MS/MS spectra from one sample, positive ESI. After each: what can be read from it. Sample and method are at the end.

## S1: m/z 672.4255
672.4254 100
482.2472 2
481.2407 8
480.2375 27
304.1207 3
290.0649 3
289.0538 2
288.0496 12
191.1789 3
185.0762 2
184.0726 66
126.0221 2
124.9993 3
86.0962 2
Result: Unknown. Retention 14.6 min.

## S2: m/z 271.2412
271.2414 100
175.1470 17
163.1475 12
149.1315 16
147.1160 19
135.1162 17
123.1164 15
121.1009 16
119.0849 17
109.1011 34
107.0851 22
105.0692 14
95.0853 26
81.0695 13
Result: Composition C20H31+; not identified further. (p = 1.00). Retention 13.8 min.
Peak assignments: 81.0695: C6H9+ (C14H22 lost) | 95.0853: C7H11+ (C13H20 lost) | 105.0692: C8H9+ (C12H22 lost) | 107.0851: C8H11+ (C12H20 lost) | 109.1011: C8H13+ (C12H18 lost) | 119.0849: C9H11+ (C11H20 lost) | 121.1009: C9H13+ (C11H18 lost) | 123.1164: C9H15+ (C11H16 lost) | 135.1162: C10H15+ (C10H16 lost) | 147.1160: C11H15+ (C9H16 lost) | 149.1315: C11H17+ (C9H14 lost) | 163.1475: C12H19+ (C8H12 lost) | 175.1470: C13H19+ (C7H12 lost) | 271.2414: precursor

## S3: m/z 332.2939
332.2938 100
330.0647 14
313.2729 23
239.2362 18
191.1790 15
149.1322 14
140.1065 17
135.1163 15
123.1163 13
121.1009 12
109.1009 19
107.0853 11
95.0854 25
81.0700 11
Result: Composition C22H38NO+; not identified further. (p = 0.96). Retention 13.8 min.
Peak assignments: 81.0700: C6H9+ | 95.0854: C7H11+ | 107.0853: C8H11+ | 109.1009: C8H13+ | 121.1009: C9H13+ | 123.1163: C9H15+ | 135.1163: C10H15+ (C12H23NO lost) | 140.1065: C8H14NO+ (C14H24 lost) | 149.1322: C11H17+ (C11H21NO lost) | 239.2362: C16H31O+ (C6H7N lost) | 332.2938: precursor

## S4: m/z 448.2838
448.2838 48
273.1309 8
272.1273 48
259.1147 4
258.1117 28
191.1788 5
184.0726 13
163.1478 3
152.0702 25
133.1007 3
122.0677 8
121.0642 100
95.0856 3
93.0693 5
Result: C29H38NO3+; most likely C29H37NO3 as [M+H]+. No structure assigned. (p = 0.98). Retention 13.7 min.
Peak assignments: 93.0693: C7H9+ | 121.0642: C8H9O+ | 152.0702: C8H10NO2+ | 258.1117: C15H16NO3+ (C14H22 lost) | 272.1273: C16H18NO3+ (C13H20 lost) | 448.2838: precursor

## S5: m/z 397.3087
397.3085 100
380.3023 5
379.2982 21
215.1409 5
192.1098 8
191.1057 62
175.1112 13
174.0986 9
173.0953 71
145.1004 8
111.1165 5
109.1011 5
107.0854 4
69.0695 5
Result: C27H41O2+; most likely C27H40O2 as [M+H]+. No structure assigned. (p = 0.85). Retention 14.3 min.
Peak assignments: 69.0695: C5H9+ | 107.0854: C8H11+ | 109.1011: C8H13+ | 111.1165: C8H15+ | 145.1004: C11H13+ | 173.0953: C12H13O+ | 175.1112: C12H15O+ | 191.1057: C12H15O2+ | 379.2982: C27H39O+ (H2O lost) | 397.3085: precursor
Structure candidates for C27H40O2 [M+H]+, most likely first: CC(C)=CCCC(C)C1CCC2C3=C(CCC21C)C1(C)CCC(O)CC1=CC3=O (in silico) (13%) | none of these (87%)

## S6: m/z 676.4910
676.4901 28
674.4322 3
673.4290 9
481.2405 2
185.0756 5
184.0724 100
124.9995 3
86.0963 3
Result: Level 3: PC 28:1 | C36H70NO8P | [M+H]+. Retention 14.5 min.
Peak assignments: 184.0724: C5H15NO4P+ | 676.4901: precursor

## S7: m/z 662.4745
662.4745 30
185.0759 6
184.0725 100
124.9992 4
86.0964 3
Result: [M+H]+ of PC 27:1, C35H68NO8P (rule-based lipid annotation). Retention 14.0 min.
Peak assignments: 184.0725: C5H15NO4P+ | 662.4745: precursor

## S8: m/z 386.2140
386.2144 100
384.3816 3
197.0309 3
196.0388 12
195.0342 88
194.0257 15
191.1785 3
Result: Unassigned. Retention 14.5 min.

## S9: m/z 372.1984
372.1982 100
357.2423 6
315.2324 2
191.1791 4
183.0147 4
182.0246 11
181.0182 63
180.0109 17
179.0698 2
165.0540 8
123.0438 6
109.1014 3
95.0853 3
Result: Not annotated. Retention 14.0 min.

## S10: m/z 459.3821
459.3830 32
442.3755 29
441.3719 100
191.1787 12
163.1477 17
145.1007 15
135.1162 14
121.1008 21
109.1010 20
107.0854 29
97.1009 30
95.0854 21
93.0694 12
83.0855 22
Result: C30H51O3+; most likely C30H50O3 as [M+H]+. No structure assigned. (p = 0.91). Retention 14.4 min.
Peak assignments: 83.0855: C6H11+ | 93.0694: C7H9+ | 95.0854: C7H11+ | 97.1009: C7H13+ | 107.0854: C8H11+ | 109.1010: C8H13+ | 121.1008: C9H13+ | 135.1162: C10H15+ | 145.1007: C11H13+ | 163.1477: C12H19+ | 441.3719: C30H49O2+ (H2O lost) | 459.3830: precursor
Structure candidates for C30H50O3 [M+H]+, most likely first: Secogorgosterol, CC(C)C(C)C1(C)CC1C(C)C1CCC(C2CC=C3CC(O)CCC3(C)C2=O)C1(C)CCO (33%) | none of these (67%)

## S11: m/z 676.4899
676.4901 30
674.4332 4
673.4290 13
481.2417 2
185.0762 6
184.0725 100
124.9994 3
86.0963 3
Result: Fragments are those of a phosphatidylcholine. Mass fits PC 28:1, C36H70NO8P, as [M+H]+. Retention 14.6 min.
Peak assignments: 184.0725: C5H15NO4P+ | 676.4901: precursor

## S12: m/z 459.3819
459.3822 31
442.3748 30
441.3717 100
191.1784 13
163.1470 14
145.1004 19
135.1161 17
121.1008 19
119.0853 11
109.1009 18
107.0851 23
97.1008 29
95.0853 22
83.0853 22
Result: C30H51O3+; most likely C30H50O3 as [M+H]+. No structure assigned. (p = 0.91). Retention 14.4 min.
Peak assignments: 83.0853: C6H11+ | 95.0853: C7H11+ | 97.1008: C7H13+ | 107.0851: C8H11+ | 109.1009: C8H13+ | 119.0853: C9H11+ | 121.1008: C9H13+ | 135.1161: C10H15+ | 145.1004: C11H13+ | 163.1470: C12H19+ | 441.3717: C30H49O2+ (H2O lost) | 459.3822: precursor
Structure candidates for C30H50O3 [M+H]+, most likely first: Secogorgosterol, CC(C)C(C)C1(C)CC1C(C)C1CCC(C2CC=C3CC(O)CCC3(C)C2=O)C1(C)CCO (33%) | none of these (67%)

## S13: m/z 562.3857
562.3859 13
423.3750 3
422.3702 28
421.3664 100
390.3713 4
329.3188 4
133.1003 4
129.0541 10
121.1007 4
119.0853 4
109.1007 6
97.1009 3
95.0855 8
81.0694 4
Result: lysophosphatidylethanolamine; LPE 24:2; C29H56NO7P; [M+H]+. Retention 14.5 min.
Peak assignments: 81.0694: C6H9+ | 95.0855: C7H11+ | 109.1007: C8H13+ | 129.0541: C6H9O3+ | 133.1003: C10H13+ | 421.3664: C27H49O3+ (C2H8NO4P lost) | 562.3859: precursor

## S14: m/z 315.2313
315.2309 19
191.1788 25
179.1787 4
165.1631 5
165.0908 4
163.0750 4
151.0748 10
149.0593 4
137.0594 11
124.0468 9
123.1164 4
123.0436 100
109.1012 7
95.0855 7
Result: Composition C21H31O2+; not identified further. (p = 1.00). Retention 13.9 min.
Peak assignments: 95.0855: C7H11+ | 109.1012: C8H13+ | 123.0436: C7H7O2+ (C14H24 lost) | 123.1164: C9H15+ (C12H16O2 lost) | 137.0594: C8H9O2+ (C13H22 lost) | 149.0593: C9H9O2+ (C12H22 lost) | 151.0748: C9H11O2+ (C12H20 lost) | 165.0908: C10H13O2+ (C11H18 lost) | 165.1631: C12H21+ (C9H10O2 lost) | 315.2309: precursor

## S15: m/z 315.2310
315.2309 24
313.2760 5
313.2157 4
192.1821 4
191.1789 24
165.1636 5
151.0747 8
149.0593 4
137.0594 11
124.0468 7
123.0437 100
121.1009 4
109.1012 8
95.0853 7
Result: Composition C21H31O2+; not identified further. (p = 1.00). Retention 14.0 min.
Peak assignments: 95.0853: C7H11+ | 109.1012: C8H13+ | 123.0437: C7H7O2+ (C14H24 lost) | 137.0594: C8H9O2+ (C13H22 lost) | 149.0593: C9H9O2+ (C12H22 lost) | 151.0747: C9H11O2+ (C12H20 lost) | 165.1636: C12H21+ (C9H10O2 lost) | 315.2309: precursor

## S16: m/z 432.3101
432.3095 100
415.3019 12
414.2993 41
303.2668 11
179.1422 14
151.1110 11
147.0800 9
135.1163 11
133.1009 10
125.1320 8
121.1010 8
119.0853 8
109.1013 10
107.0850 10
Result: Composition C26H42NO4+; not identified further. (p = 0.91). Retention 14.2 min.
Peak assignments: 107.0850: C8H11+ | 109.1013: C8H13+ | 119.0853: C9H11+ | 121.1010: C9H13+ | 125.1320: C9H17+ | 133.1009: C10H13+ | 135.1163: C10H15+ | 147.0800: C10H11O+ | 151.1110: C10H15O+ | 179.1422: C12H19O+ | 303.2668: C21H35O+ (C5H7NO3 lost) | 414.2993: C26H40NO3+ (H2O lost) | 432.3095: precursor

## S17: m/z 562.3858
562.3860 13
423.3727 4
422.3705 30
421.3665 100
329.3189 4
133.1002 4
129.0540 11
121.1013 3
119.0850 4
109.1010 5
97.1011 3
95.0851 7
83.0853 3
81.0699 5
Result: [M+H]+ of LPE 24:2, C29H56NO7P (rule-based lipid annotation). Retention 14.5 min.
Peak assignments: 81.0699: C6H9+ | 95.0851: C7H11+ | 109.1010: C8H13+ | 129.0540: C6H9O3+ | 133.1002: C10H13+ | 421.3665: C27H49O3+ (C2H8NO4P lost) | 562.3860: precursor

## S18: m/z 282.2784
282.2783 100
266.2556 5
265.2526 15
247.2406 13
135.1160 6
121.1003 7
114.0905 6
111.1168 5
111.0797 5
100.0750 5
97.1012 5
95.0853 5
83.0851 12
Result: C18H35NO, [M+H]+: FA 18:1 amide or an isomer (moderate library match). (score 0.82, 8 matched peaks). Retention 14.0 min.
Peak assignments: 83.0851: C6H11+ (C12H25NO lost) | 95.0853: C7H11+ (C11H25NO lost) | 97.1012: C7H13+ (C11H23NO lost) | 111.1168: C8H15+ (C10H21NO lost) | 114.0905: C6H12NO+ (C12H24 lost) | 135.1160: C10H15+ (C8H21NO lost) | 247.2406: C18H31+ (H2O + NH3 lost) | 265.2526: C18H33O+ (NH3 lost) | 282.2783: precursor

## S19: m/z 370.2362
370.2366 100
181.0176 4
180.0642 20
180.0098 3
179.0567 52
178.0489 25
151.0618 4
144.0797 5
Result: C23H32NO3+; most likely C23H31NO3 as [M+H]+. No structure assigned. (p = 0.97). Retention 14.4 min.
Peak assignments: 144.0797: C10H10N+ | 178.0489: C9H8NO3+ (C14H24 lost) | 179.0567: C9H9NO3+• | 180.0642: C9H10NO3+ (C14H22 lost) | 370.2366: precursor

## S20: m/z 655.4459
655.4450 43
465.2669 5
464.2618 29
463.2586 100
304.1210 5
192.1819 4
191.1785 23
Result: No confident match or formula. Retention 14.8 min.

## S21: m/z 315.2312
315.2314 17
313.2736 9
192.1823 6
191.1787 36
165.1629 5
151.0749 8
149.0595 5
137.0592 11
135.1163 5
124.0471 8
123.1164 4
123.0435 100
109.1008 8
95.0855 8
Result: C21H31O2+; most likely C21H30O2 as [M+H]+. No structure assigned. (p = 0.89). Retention 13.8 min.
Peak assignments: 95.0855: C7H11+ | 109.1008: C8H13+ | 123.0435: C7H7O2+ (C14H24 lost) | 123.1164: C9H15+ (C12H16O2 lost) | 135.1163: C10H15+ (C11H16O2 lost) | 137.0592: C8H9O2+ (C13H22 lost) | 149.0595: C9H9O2+ (C12H22 lost) | 151.0749: C9H11O2+ (C12H20 lost) | 165.1629: C12H21+ (C9H10O2 lost) | 315.2314: precursor
Structure candidates for C21H30O2 [M+H]+, most likely first: CC1=CCC2C(C)(C)CCCC2(C)C1Cc1cc(O)ccc1O (10%) | CC1CCC2C(C)(C)CCCC23Oc2ccc(O)cc2CC13C (5%) | CC1(C)CCCC2(C)C1CCC1(C)Oc3ccc(O)cc3CC12 (5%) | CC1(C)CCCC2(C)C1CCC1(C)Oc3cccc(O)c3CC12 (4%) | CC1CCC2=C(CCCC2(C)C)C1(C)Cc1cc(O)ccc1O (3%) | none of these (73%)

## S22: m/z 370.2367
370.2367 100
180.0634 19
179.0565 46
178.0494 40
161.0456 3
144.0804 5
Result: C23H32NO3+; most likely C23H31NO3 as [M+H]+. No structure assigned. (p = 0.98). Retention 14.4 min.
Peak assignments: 144.0804: C10H10N+ | 178.0494: C9H8NO3+ (C14H24 lost) | 179.0565: C9H9NO3+• | 370.2367: precursor

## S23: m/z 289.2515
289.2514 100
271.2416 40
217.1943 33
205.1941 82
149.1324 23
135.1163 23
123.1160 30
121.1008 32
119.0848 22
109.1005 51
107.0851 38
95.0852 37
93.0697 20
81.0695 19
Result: Composition C20H33O+; not identified further. Likely class: Fatty Acyls. (p = 1.00). Retention 14.4 min.
Peak assignments: 81.0695: C6H9+ | 93.0697: C7H9+ (C13H24O lost) | 95.0852: C7H11+ (C13H22O lost) | 107.0851: C8H11+ (C12H22O lost) | 109.1005: C8H13+ (C12H20O lost) | 119.0848: C9H11+ (C11H22O lost) | 121.1008: C9H13+ (C11H20O lost) | 123.1160: C9H15+ (C11H18O lost) | 135.1163: C10H15+ (C10H18O lost) | 149.1324: C11H17+ (C9H16O lost) | 205.1941: C15H25+ (C5H8O lost) | 217.1943: C16H25+ (C4H8O lost) | 271.2416: C20H31+ (H2O lost) | 289.2514: precursor

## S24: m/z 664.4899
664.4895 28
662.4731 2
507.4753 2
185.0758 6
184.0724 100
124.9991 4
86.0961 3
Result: Level 3: PC 27:0 | C35H70NO8P | [M+H]+. Retention 14.4 min.
Peak assignments: 184.0724: C5H15NO4P+ | 664.4895: precursor

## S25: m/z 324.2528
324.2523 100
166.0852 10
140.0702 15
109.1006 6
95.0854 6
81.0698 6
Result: Composition C19H34NO3+; not identified further. (p = 0.99). Retention 13.7 min.
Peak assignments: 81.0698: C6H9+ | 95.0854: C7H11+ | 109.1006: C8H13+ | 140.0702: C7H10NO2+ (C12H24O lost) | 166.0852: C9H12NO2+ (C10H22O lost) | 324.2523: precursor

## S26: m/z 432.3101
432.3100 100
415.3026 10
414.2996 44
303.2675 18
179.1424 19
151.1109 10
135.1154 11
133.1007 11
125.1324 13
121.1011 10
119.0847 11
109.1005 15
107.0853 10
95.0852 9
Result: Composition C26H42NO4+; not identified further. (p = 0.99). Retention 14.2 min.
Peak assignments: 95.0852: C7H11+ | 107.0853: C8H11+ | 109.1005: C8H13+ | 119.0847: C9H11+ | 121.1011: C9H13+ | 125.1324: C9H17+ | 133.1007: C10H13+ | 151.1109: C10H15O+ | 179.1424: C12H19O+ | 303.2675: C21H35O+ (C5H7NO3 lost) | 414.2996: C26H40NO3+ (H2O lost) | 432.3100: precursor

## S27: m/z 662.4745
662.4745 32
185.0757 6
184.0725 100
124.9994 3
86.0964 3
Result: Level 3: PC 27:1 | C35H68NO8P | [M+H]+. Retention 14.0 min.
Peak assignments: 184.0725: C5H15NO4P+ | 662.4745: precursor

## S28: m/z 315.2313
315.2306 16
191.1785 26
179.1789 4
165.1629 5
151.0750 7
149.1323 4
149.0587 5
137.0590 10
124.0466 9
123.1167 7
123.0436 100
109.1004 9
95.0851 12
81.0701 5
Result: C21H31O2+; most likely C21H30O2 as [M+H]+. No structure assigned. (p = 0.90). Retention 14.2 min.
Peak assignments: 81.0701: C6H9+ | 95.0851: C7H11+ | 109.1004: C8H13+ | 123.0436: C7H7O2+ (C14H24 lost) | 123.1167: C9H15+ (C12H16O2 lost) | 137.0590: C8H9O2+ (C13H22 lost) | 149.0587: C9H9O2+ (C12H22 lost) | 149.1323: C11H17+ (C10H14O2 lost) | 151.0750: C9H11O2+ (C12H20 lost) | 165.1629: C12H21+ (C9H10O2 lost) | 179.1789: C13H23+ (C8H8O2 lost) | 315.2306: precursor
Structure candidates for C21H30O2 [M+H]+, most likely first: CC1=CCC2C(C)(C)CCCC2(C)C1Cc1cc(O)ccc1O (10%) | CC1CCC2C(C)(C)CCCC23Oc2ccc(O)cc2CC13C (5%) | CC1(C)CCCC2(C)C1CCC1(C)Oc3ccc(O)cc3CC12 (5%) | CC1(C)CCCC2(C)C1CCC1(C)Oc3cccc(O)c3CC12 (4%) | CC1CCC2=C(CCCC2(C)C)C1(C)Cc1cc(O)ccc1O (3%) | none of these (73%)

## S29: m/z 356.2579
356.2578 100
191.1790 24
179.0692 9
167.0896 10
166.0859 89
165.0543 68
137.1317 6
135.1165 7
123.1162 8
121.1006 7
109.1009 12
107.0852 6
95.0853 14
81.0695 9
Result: C23H34NO2+; most likely C23H33NO2 as [M+H]+. No structure assigned. (p = 0.94). Retention 14.5 min.
Peak assignments: 81.0695: C6H9+ | 95.0853: C7H11+ | 107.0852: C8H11+ | 109.1009: C8H13+ | 121.1006: C9H13+ | 123.1162: C9H15+ | 135.1165: C10H15+ | 137.1317: C10H17+ | 166.0859: C9H12NO2+ (C14H22 lost) | 356.2578: precursor

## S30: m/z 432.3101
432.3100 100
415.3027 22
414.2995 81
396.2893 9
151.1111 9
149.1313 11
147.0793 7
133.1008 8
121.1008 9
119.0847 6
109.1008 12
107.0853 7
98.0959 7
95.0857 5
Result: Composition C26H42NO4+; not identified further. (p = 1.00). Retention 14.4 min.
Peak assignments: 95.0857: C7H11+ | 98.0959: C6H12N+ | 107.0853: C8H11+ | 109.1008: C8H13+ | 119.0847: C9H11+ | 121.1008: C9H13+ | 133.1008: C10H13+ | 147.0793: C10H11O+ | 149.1313: C11H17+ | 151.1111: C10H15O+ | 396.2893: C26H38NO2+ (2 H2O lost) | 414.2995: C26H40NO3+ (H2O lost) | 432.3100: precursor

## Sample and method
Sample origin: Smenospongia (sponge)
Method: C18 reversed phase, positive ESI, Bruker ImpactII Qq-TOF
Material: frozen sponge tissue
Setting: Florida Keys
Extract: dichloromethane-methanol (1:1)
Project: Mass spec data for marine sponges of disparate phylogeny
